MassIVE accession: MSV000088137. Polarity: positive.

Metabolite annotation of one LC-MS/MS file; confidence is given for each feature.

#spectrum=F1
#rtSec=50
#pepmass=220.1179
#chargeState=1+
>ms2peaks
81.034|0.107 <C5H5O+>
87.044|0.090 <C4H7O2+>
90.977|0.272
95.049|0.192 <C6H7O+>
97.065|0.161 <C6H9O+>
101.060|0.200 <C5H9O2+>
111.081|0.131 <C7H11O+>
121.065|0.209 <C8H9O+ (CH9NO4 lost)>
122.060|0.108
125.060|0.182 <C7H9O2+ (C2H9NO3 lost)>
139.076|0.586 <C8H11O2+ (CH7NO3 lost)>
141.055|0.467 <C7H9O3+ (C2H9NO2 lost)>
142.059|0.083
149.060|0.186 <C9H9O2+ (H9NO3 lost)>
157.086|0.134 <C8H13O3+ (CH5NO2 lost)>
167.070|0.402 <C9H11O3+ (2 H2O + NH3 lost)>
176.071|0.094
178.123|0.087
185.081|1.000 <C9H13O4+ (H2O + NH3 lost)>
196.933|0.118
203.092|0.164 <C9H15O5+ (NH3 lost)>
220.119|0.301 <C9H18NO5+ (precursor)>
$$$$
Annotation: Ion C9H18NO5+, likely [M+NH4]+ of C9H14O5; structure open.

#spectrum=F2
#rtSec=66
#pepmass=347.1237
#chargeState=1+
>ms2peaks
85.028|0.039
91.889|0.030
111.092|0.027
128.016|0.027
136.089|0.023
139.087|0.073 <C7H11N2O+>
151.075|0.318 <C9H11O2+>
153.904|0.029
163.039|0.059 <C9H7O3+>
167.082|1.000 <C8H11N2O2+>
168.085|0.068
216.066|0.044 <C12H10NO3+>
246.113|0.028
254.118|0.023
256.097|0.125 <C15H14NO3+ (C2H5NO3 lost)>
268.891|0.034
273.123|0.426 <C15H17N2O3+ (C2H2O3 lost)>
274.127|0.058
285.135|0.036
286.140|0.024
301.118|0.101 <C16H17N2O4+ (CH2O2 lost)>
347.124|0.203 <C17H19N2O6+ (precursor)>
$$$$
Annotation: Ion C17H19N2O6+, likely [M+H]+ of C17H18N2O6; structure open.

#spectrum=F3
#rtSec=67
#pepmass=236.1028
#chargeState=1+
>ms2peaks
84.044|0.102 <C4H6NO+>
86.097|0.052
87.044|0.139 <C4H7O2+>
90.977|0.092
114.055|0.339 <C5H8NO2+>
115.039|0.107 <C5H7O3+>
123.044|0.088 <C7H7O2+>
132.081|0.248 <C9H10N+>
142.050|0.671 <C6H8NO3+ (C5H6N2 lost)>
150.066|0.066 <C7H8N3O+ (C4H6O2 lost)>
151.123|0.079
164.070|0.085 <C9H10NO2+ (C2H4N2O lost)>
170.045|0.041
178.087|0.126 <C10H12NO2+ (CH2N2O lost)>
183.066|0.044
190.098|0.056 <C10H12N3O+ (CH2O2 lost)>
192.066|0.076 <C10H10NO3+ (CH4N2 lost)>
213.923|0.064
213.942|0.049
218.092|0.700 <C11H12N3O2+ (H2O lost)>
219.096|0.057
236.103|1.000 <C11H14N3O3+ (precursor)>
$$$$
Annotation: Tentative composition C11H14N3O3+.
